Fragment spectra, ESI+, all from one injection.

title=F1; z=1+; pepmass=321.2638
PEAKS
89.060  100
219.138  68
133.086  42
247.133  32
191.143  31
195.123  29 C8H19O5+ (loss of C9H18)
289.180  22
191.071  20
85.101  19 C6H13+
97.029  18 C5H5O2+
107.086  15 C8H11+
95.086  15 C7H11+
109.101  14 C8H13+
233.081  14
121.101  13 C9H13+
303.233  12
119.086  11 C9H11+
149.096  11 C10H13O+ (loss of C7H24O4)
END
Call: C17H37O5+; most likely C17H36O5 as [M+H]+. No structure assigned. RT = 594 s.
Candidates for C17H36O5 [M+H]+, with the chance of each: 0.19 2-[2-[2-(2-nonoxyethoxy)ethoxy]ethoxy]ethanol, CCCCCCCCCOCCOCCOCCOCCO | 0.81 none of these

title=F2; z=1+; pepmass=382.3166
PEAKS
89.060  100 C4H9O2+
133.086  54 C6H13O3+
365.290  31 C19H41O6+ (loss of NH3)
85.101  20 C6H13+
239.149  20 C10H23O6+ (loss of C9H21N)
177.112  10 C8H17O4+
215.201  8
151.097  4 C6H15O4+
END
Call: C19H44NO6+; most likely C19H40O6 as [M+NH4]+. No structure assigned. Likely class: Organooxygen compounds. RT = 592 s.
Candidates for C19H40O6 [M+NH4]+, with the chance of each: 0.30 3,6,9,12,15-Pentaoxatetracosan-1-ol, CCCCCCCCCOCCOCCOCCOCCOCCO | 0.05 CC(C)CCCCCCOCCOCCOCCOCCOCCO | 0.03 CCCCCC(C)CCOCCOCCOCCOCCOCCO | 0.62 none of these

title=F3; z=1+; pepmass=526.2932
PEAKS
385.274  100 C25H37O3+ (loss of C2H8NO4P)
184.074  29 C5H15NO4P+
93.070  20 C7H9+
91.054  19 C7H7+
79.054  18 C6H7+
81.070  15 C6H9+
95.086  13 C7H11+
105.070  13 C8H9+
119.086  12 C9H11+
131.086  11 C10H11+
107.086  10 C8H11+
117.070  8 C9H9+
133.101  8 C10H13+
145.101  7 C11H13+
121.101  7 C9H13+
159.117  5 C12H15+
147.117  4 C11H15+
109.101  4 C8H13+
END
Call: The ion is C27H45NO7P+. RT = 585 s

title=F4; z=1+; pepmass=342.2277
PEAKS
325.202  100 C18H29O5+ (loss of NH3)
269.139  79 C14H21O5+ (loss of C4H11N)
167.071  55 C9H11O3+ (loss of C9H21NO2)
307.192  53
275.165  53 C17H23O3+ (loss of CH9NO2)
293.176  46 C17H25O4+ (loss of CH7NO)
247.170  41 C16H23O2+ (loss of C2H9NO3)
279.197  40
237.112  36
223.133  35 C13H19O3+ (loss of C5H13NO2)
153.055  34 C8H9O3+ (loss of C10H23NO2)
191.107  33
121.101  27 C9H13+
107.086  27 C8H11+
115.039  25 C5H7O3+
95.086  24 C7H11+
135.117  23 C10H15+
219.102  22
END
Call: C18H32NO5+; most likely C18H28O5 as [M+NH4]+. No structure assigned. RT = 587 s

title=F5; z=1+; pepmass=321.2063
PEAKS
89.060  100
321.207  61 precursor
163.076  53 C10H11O2+ (loss of C9H18O2)
289.180  48 C18H25O3+ (loss of CH4O)
219.138  44 C14H19O2+ (loss of C5H10O2)
133.086  40
195.123  27
125.096  23 C8H13O+ (loss of C11H16O3)
107.086  22 C8H11+
191.143  19 C13H19O+ (loss of C6H10O3)
203.128  18 C10H19O4+ (loss of C9H10)
135.081  16 C9H11O+ (loss of C10H18O3)
85.101  15 C6H13+
97.101  13 C7H13+
109.101  12 C8H13+
97.029  12 C5H5O2+
233.154  12 C15H21O2+ (loss of C4H8O2)
93.070  11 C7H9+
END
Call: C19H29O4+; most likely C19H28O4 as [M+H]+. No structure assigned. RT = 591 s

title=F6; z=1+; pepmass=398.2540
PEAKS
85.029  100 C4H5O2+
93.070  14 C7H9+
91.054  13 C7H7+
129.055  12 C6H9O3+
111.044  11 C6H7O2+
81.070  11 C6H9+
79.054  11 C6H7+
117.070  10 C9H9+
131.086  10 C10H11+
189.127  10 C13H17O+
119.086  10 C9H11+
159.117  9 C12H15+
105.070  9 C8H9+
99.044  9 C5H7O2+
201.127  9 C14H17O+ (loss of C7H19NO5)
135.117  8 C10H15+
107.086  8 C8H11+
157.101  8 C12H13+
END
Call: The ion is C21H36NO6+. RT = 581 s

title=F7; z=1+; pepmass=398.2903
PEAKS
99.044  100 C5H7O2+
85.029  68 C4H5O2+
131.086  66 C10H11+
93.070  66 C7H9+
81.070  64 C6H9+
119.086  64 C9H11+
91.054  56 C7H7+
95.086  56 C7H11+
133.101  55 C10H13+
131.071  53 C6H11O3+
117.070  52 C9H9+
159.117  51 C12H15+
105.070  50 C8H9+
107.086  49 C8H11+
145.101  48 C11H13+
101.060  42 C5H9O2+
121.101  42 C9H13+
161.096  42 C11H13O+
END
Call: The ion is C22H40NO5+. RT = 591 s

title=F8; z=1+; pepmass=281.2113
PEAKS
281.212  100 precursor
133.101  91 C10H13+ (loss of C7H16O3)
263.165  87
119.086  76 C9H11+ (loss of C8H18O3)
115.039  75 C5H7O3+ (loss of C12H22)
249.149  73
95.086  68 C7H11+ (loss of C10H18O3)
249.185  65 C16H25O2+ (loss of CH4O)
147.117  60 C11H15+ (loss of C6H14O3)
121.101  55 C9H13+ (loss of C8H16O3)
107.086  54 C8H11+ (loss of C9H18O3)
149.096  53 C10H13O+ (loss of C7H16O2)
175.112  51
151.112  48 C10H15O+ (loss of C7H14O2)
93.070  45 C7H9+ (loss of C10H20O3)
221.154  45 C14H21O2+ (loss of C3H8O)
189.127  44
161.096  44
END
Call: The ion is C17H29O3+. RT = 581 s

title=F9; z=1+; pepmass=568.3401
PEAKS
184.074  100 C5H15NO4P+
104.107  75 C5H14NO+
86.097  21 C5H12N+
568.340  11 precursor
125.000  9 C2H6O4P+
550.330  5 C30H49NO6P+ (loss of H2O)
END
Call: LPC 22:6, C30H50NO7P, [M+H]+; lysophosphatidylcholine by its class-specific fragments. Double-bond position and branching are not determined. RT = 592 s

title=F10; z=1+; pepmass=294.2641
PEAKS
89.060  100
151.097  88 C6H15O4+ (loss of C9H21N)
133.086  31
277.238  23 C15H33O4+ (loss of NH3)
85.101  21 C6H13+
277.215  15
107.086  12 C8H11+ (loss of C7H25NO4)
170.118  12
245.154  10
93.070  8 C7H9+
171.138  8
81.070  8 C6H9+
119.086  8 C9H11+ (loss of C6H25NO4)
133.101  8 C10H13+ (loss of C5H23NO4)
95.086  7 C7H11+ (loss of C8H25NO4)
95.049  6 C6H7O+ (loss of C9H29NO3)
109.101  6 C8H13+ (loss of C7H23NO4)
121.101  6 C9H13+ (loss of C6H23NO4)
END
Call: C15H36NO4+; most likely C15H32O4 as [M+NH4]+. No structure assigned. RT = 595 s.
Candidates for C15H32O4 [M+NH4]+, with the chance of each: 0.45 2-[2-(2-nonoxyethoxy)ethoxy]ethanol, CCCCCCCCCOCCOCCOCCO | 0.04 2-[2-[2-(7-methyloctoxy)ethoxy]ethoxy]ethanol, CC(C)CCCCCCOCCOCCOCCO | 0.51 none of these

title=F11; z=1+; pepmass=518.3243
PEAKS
184.074  100 C5H15NO4P+
104.107  84 C5H14NO+
86.097  20 C5H12N+
518.323  18 precursor
125.000  8 C2H6O4P+
500.314  7 C26H47NO6P+ (loss of H2O)
END
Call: Fragments are those of a lysophosphatidylcholine. Mass fits LPC 18:3, C26H48NO7P, as [M+H]+. RT = 579 s

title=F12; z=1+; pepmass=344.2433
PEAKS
281.211  100 C17H29O3+ (loss of CH5NO2)
309.206  39 C18H29O4+ (loss of H2O + NH3)
249.185  25 C16H25O2+ (loss of C2H9NO3)
115.039  24 C5H7O3+
263.201  21 C17H27O2+ (loss of CH7NO3)
175.112  12 C12H15O+ (loss of C6H19NO4)
149.096  11 C10H13O+ (loss of C8H21NO4)
193.122  11
129.091  10 C7H13O2+
277.180  9 C17H25O3+ (loss of CH9NO2)
133.101  8 C10H13+
225.149  8 C13H21O3+ (loss of C5H13NO2)
231.174  8 C16H23O+ (loss of C2H11NO4)
151.148  8 C11H19+ (loss of C7H15NO5)
161.096  7 C11H13O+ (loss of C7H21NO4)
111.044  7 C6H7O2+
207.138  6
121.101  6 C9H13+
END
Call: The ion is C18H34NO5+. RT = 580 s

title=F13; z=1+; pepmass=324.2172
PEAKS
289.181  100 C18H25O3+ (loss of H2O + NH3)
229.159  87 C16H21O+ (loss of C2H9NO3)
261.185  85 C17H25O2+ (loss of CH5NO2)
141.128  78 C9H17O+ (loss of C9H13NO3)
123.117  69 C9H15+
307.147  69
307.190  64 C18H27O4+ (loss of NH3)
271.170  58 C18H23O2+ (loss of 2 H2O + NH3)
274.180  54 C17H24NO2+ (loss of CH6O2)
107.086  52 C8H11+
231.175  48 C16H23O+ (loss of C2H7NO3)
257.153  46 C17H21O2+ (loss of CH9NO2)
275.164  42 C17H23O3+ (loss of CH7NO)
136.076  38
133.101  37 C10H13+ (loss of C8H17NO4)
95.086  36 C7H11+
109.101  36 C8H13+
205.122  36 C13H17O2+ (loss of C5H13NO2)
END
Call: Tentative composition C18H30NO4+. RT = 592 s

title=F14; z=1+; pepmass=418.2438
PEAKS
401.217  100 C20H33O8+ (loss of NH3)
201.112  68 C10H17O4+
111.044  33 C6H7O2+
129.055  15 C6H9O3+
101.060  10 C5H9O2+
273.170  8 C14H25O5+ (loss of C6H11NO3)
183.102  8 C10H15O3+
255.159  6 C14H23O4+ (loss of C6H13NO4)
83.049  5 C5H7O+
END
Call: The ion is C20H36NO8+. Likely class: Carboxylic acids and derivatives. RT = 580 s

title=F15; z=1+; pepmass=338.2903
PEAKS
89.060  100
195.123  54 C8H19O5+ (loss of C9H21N)
133.086  45
321.264  45 C17H37O5+ (loss of NH3)
85.101  16 C6H13+
177.112  11
171.138  7 C10H19O2+ (loss of C7H21NO3)
151.097  7 C6H15O4+ (loss of C11H25NO)
107.070  6 C4H11O3+
215.201  4
END
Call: C17H40NO5+; most likely C17H36O5 as [M+NH4]+. No structure assigned. Likely class: Organooxygen compounds. RT = 594 s.
Candidates for C17H36O5 [M+NH4]+, with the chance of each: 0.34 2-[2-[2-(2-nonoxyethoxy)ethoxy]ethoxy]ethanol, CCCCCCCCCOCCOCCOCCOCCO | 0.06 2-[2-[2-[2-(7-methyloctoxy)ethoxy]ethoxy]ethoxy]ethanol, CC(C)CCCCCCOCCOCCOCCOCCO | 0.60 none of these

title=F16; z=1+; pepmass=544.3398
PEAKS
184.073  100 C5H15NO4P+
104.107  86 C5H14NO+
86.097  21 C5H12N+
544.340  13 precursor
125.000  9 C2H6O4P+
526.329  6 C28H49NO6P+ (loss of H2O)
END
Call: lysophosphatidylcholine; LPC 20:4; C28H50NO7P; [M+H]+. RT = 590 s

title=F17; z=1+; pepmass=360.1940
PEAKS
271.169  100
343.167  89 C18H28ClO4+ (loss of NH3)
325.156  72 C18H26ClO3+ (loss of H2O + NH3)
205.123  70
107.086  68 C8H11+
233.117  63
243.175  62 C17H23O+ (loss of CH8ClNO3)
289.180  58
207.138  50 C13H19O2+ (loss of C5H12ClNO2)
187.112  44 C13H15O+ (loss of C5H16ClNO3)
251.128  42
261.185  42 C17H25O2+ (loss of CH6ClNO2)
307.190  39
135.081  36 C9H11O+
159.117  33 C12H15+
297.161  30 C17H26ClO2+ (loss of CH5NO2)
149.096  29 C10H13O+
121.101  26 C9H13+
END
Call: The ion is C18H31ClNO4+. RT = 596 s

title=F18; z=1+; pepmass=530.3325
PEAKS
241.195  100 C18H25+
259.206  98 C18H27O+
161.133  89 C12H17+
175.148  65 C13H19+
184.074  65 C9H12O4+•
133.101  61 C10H13+
119.086  58 C9H11+
147.117  56 C11H15+
105.070  51 C8H9+
121.101  48 C9H13+
159.117  48 C12H15+
171.117  47 C13H15+
93.070  44 C7H9+
81.070  43 C6H9+
95.086  43 C7H11+
135.117  42 C10H15+
145.101  39 C11H13+
109.101  36 C8H13+
END
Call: Precursor ion composition C27H48NO9+; no structure assigned. RT = 584 s

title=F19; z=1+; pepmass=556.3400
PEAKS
184.074  100 C5H15NO4P+
104.107  65 C5H14NO+
89.060  48
133.086  38
327.201  27
86.097  19 C5H12N+
117.055  17 C5H9O3+
171.138  14 C10H19O2+
91.054  13 C7H7+
107.086  13 C8H11+
185.154  12 C11H21O2+
87.044  12 C4H7O2+
95.086  12 C7H11+
119.086  11 C9H11+
133.101  11 C10H13+
177.112  10
153.128  10 C10H17O+
93.070  10 C7H9+
END
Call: Lipid: LPC 21:5 (C29H50NO7P, [M+H]+). The chain is known only by its carbons and double bonds. RT = 588 s

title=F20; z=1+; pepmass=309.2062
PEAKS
207.101  100 C12H15O3+ (loss of C6H14O)
81.070  84 C6H9+
95.086  83 C7H11+
277.180  80 C17H25O3+ (loss of CH4O)
119.086  71 C9H11+ (loss of C9H18O4)
107.086  69 C8H11+
133.101  68 C10H13+ (loss of C8H16O4)
149.096  67 C10H13O+ (loss of C8H16O3)
263.164  64 C16H23O3+ (loss of C2H6O)
121.101  59 C9H13+ (loss of C9H16O4)
161.096  57 C11H13O+ (loss of C7H16O3)
291.196  53 C18H27O3+ (loss of H2O)
249.149  52 C15H21O3+ (loss of C3H8O)
93.070  52 C7H9+
189.128  52 C13H17O+ (loss of C5H12O3)
277.144  50
245.154  49 C16H21O2+ (loss of C2H8O2)
203.143  49 C14H19O+ (loss of C4H10O3)
END
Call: The ion is C18H29O4+. RT = 582 s

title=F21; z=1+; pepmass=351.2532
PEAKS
259.206  100 C18H27O+ (loss of C3H8O3)
161.133  81 C12H17+ (loss of C9H18O4)
351.254  78 precursor
241.195  57 C18H25+ (loss of C3H10O4)
175.148  47 C13H19+ (loss of C8H16O4)
119.086  42 C9H11+
147.117  42 C11H15+
121.101  37 C9H13+
133.101  37 C10H13+
95.086  33 C7H11+
105.070  33 C8H9+
81.070  31 C6H9+
159.117  30 C12H15+ (loss of C9H20O4)
93.070  29 C7H9+
107.086  28 C8H11+
135.117  26 C10H15+
171.117  26 C13H15+ (loss of C8H20O4)
185.133  25 C14H17+ (loss of C7H18O4)
END
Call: The ion is C21H35O4+. RT = 582 s

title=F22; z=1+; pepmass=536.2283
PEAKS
135.081  100 C9H11O+
393.134  35 C23H21O6+ (loss of C7H13NO2)
184.074  21 C9H12O4+•
107.049  8 C7H7O+
END
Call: C30H34NO8+; most likely C30H30O8 as [M+NH4]+. No structure assigned. Likely class: Benzene and substituted derivatives. RT = 596 s

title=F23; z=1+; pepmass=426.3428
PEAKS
89.060  100 C4H9O2+
133.086  52 C6H13O3+
409.316  21 C21H45O7+ (loss of NH3)
85.101  18 C6H13+
283.175  17 C12H27O7+ (loss of C9H21N)
177.112  15 C8H17O4+
215.201  8 C13H27O2+
END
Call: C21H48NO7+; most likely C21H44O7 as [M+NH4]+. No structure assigned. Likely class: Organooxygen compounds. RT = 593 s.
Candidates for C21H44O7 [M+NH4]+, with the chance of each: 0.49 CCCCCCCCCOCCOCCOCCOCCOCCOCCO | 0.51 none of these

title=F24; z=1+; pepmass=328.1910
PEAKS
100.076  100 C5H10NO+
135.081  64 C9H11O+ (loss of C11H15NO2)
328.191  20 precursor
END
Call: The ion is C20H26NO3+. Likely class: Benzene and substituted derivatives. RT = 599 s

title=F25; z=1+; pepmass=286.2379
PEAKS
254.212  100 C15H28NO2+ (loss of CH4O)
135.117  24 C10H15+ (loss of C6H17NO3)
95.086  21 C7H11+ (loss of C9H21NO3)
209.154  18 C13H21O2+ (loss of C3H11NO)
191.143  17 C13H19O+ (loss of C3H13NO2)
208.206  15 C14H26N+ (loss of C2H6O3)
107.086  15 C8H11+ (loss of C8H21NO3)
191.179  12 C14H23+ (loss of C2H9NO3)
236.201  11 C15H26NO+ (loss of CH6O2)
109.101  10 C8H13+ (loss of C8H19NO3)
81.070  10 C6H9+
121.101  9 C9H13+ (loss of C7H19NO3)
209.190  7 C14H25O+ (loss of C2H7NO2)
163.148  7
93.070  6 C7H9+ (loss of C9H23NO3)
135.081  6 C9H11O+ (loss of C7H21NO2)
152.144  6 C10H18N+ (loss of C6H14O3)
173.133  5 C13H17+ (loss of C3H15NO3)
END
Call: The ion is C16H32NO3+. RT = 591 s

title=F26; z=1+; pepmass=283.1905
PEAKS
223.169  100 C14H23O2+ (loss of C2H4O2)
269.175  89 C15H25O4+ (loss of CH2)
251.164  59 C15H23O3+ (loss of CH4O)
205.159  59 C14H21O+ (loss of C2H6O3)
177.164  27 C13H21+ (loss of C3H6O4)
95.086  22 C7H11+ (loss of C9H16O4)
125.060  21 C7H9O2+ (loss of C9H18O2)
187.148  19 C14H19+ (loss of C2H8O4)
111.044  16 C6H7O2+ (loss of C10H20O2)
121.101  14 C9H13+ (loss of C7H14O4)
109.101  14 C8H13+ (loss of C8H14O4)
107.086  10 C8H11+ (loss of C8H16O4)
123.081  9 C8H11O+ (loss of C8H16O3)
97.101  8 C7H13+ (loss of C9H14O4)
81.070  8 C6H9+
135.117  7 C10H15+ (loss of C6H12O4)
149.096  7 C10H13O+ (loss of C6H14O3)
145.101  7 C11H13+ (loss of C5H14O4)
END
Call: C16H27O4+; most likely C16H26O4 as [M+H]+. No structure assigned. RT = 590 s

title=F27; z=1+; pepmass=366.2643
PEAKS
219.138  100 C14H19O2+ (loss of C7H17NO2)
187.112  96 C13H15O+ (loss of C8H21NO3)
145.101  86 C11H13+
169.101  61 C13H13+ (loss of C8H23NO4)
159.117  46 C12H15+
199.169  42 C12H23O2+ (loss of C9H13NO2)
183.117  30 C14H15+ (loss of C7H21NO4)
229.122  27
131.086  27 C10H11+
143.086  25 C11H11+
185.096  25 C13H13O+ (loss of C8H23NO3)
117.070  22 C9H9+
105.070  21 C8H9+
97.065  20 C6H9O+
157.101  20 C12H13+
201.127  19 C14H17O+ (loss of C7H19NO3)
141.070  19 C11H9+
211.112  18
END
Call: The ion is C21H36NO4+. RT = 596 s

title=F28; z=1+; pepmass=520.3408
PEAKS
184.074  100 C5H15NO4P+
121.101  28 C9H13+
135.117  23 C10H15+
93.070  19 C7H9+
213.164  18 C16H21+
133.101  18 C10H13+
107.086  17 C8H11+
147.117  17 C11H15+
131.086  16 C10H11+
81.070  15 C6H9+
119.086  13 C9H11+
95.086  13 C7H11+
91.054  12 C7H7+
105.070  12 C8H9+
145.101  12 C11H13+
79.054  12 C6H7+
86.097  11 C5H12N+
171.117  10 C13H15+
END
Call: lysophosphatidylcholine; LPC 18:2; C26H50NO7P; [M+H]+. RT = 587 s

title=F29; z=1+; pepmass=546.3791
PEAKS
546.380  100 precursor
285.243  39 C17H33O3+
184.074  34
104.107  23
95.086  14 C7H11+
185.077  11
81.070  10 C6H9+
211.206  9 C14H27O+
236.149  9 C10H22NO5+
109.101  8 C8H13+
93.070  8 C7H9+
86.097  8
100.112  8 C6H14N+
144.102  7 C7H14NO2+
186.078  7
91.054  7 C7H7+
105.110  6
107.086  6 C8H11+
END
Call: Lipid: LDGTS 22:6 (C32H51NO6, [M+H]+). RT = 589 s

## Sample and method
Source given for the study: Ocean Environmental Samples
MS platform: Q Exactive
Sample metadata: method: Q Exactive
Dataset: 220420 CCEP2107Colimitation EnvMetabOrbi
Keywords: Ocean
Accession: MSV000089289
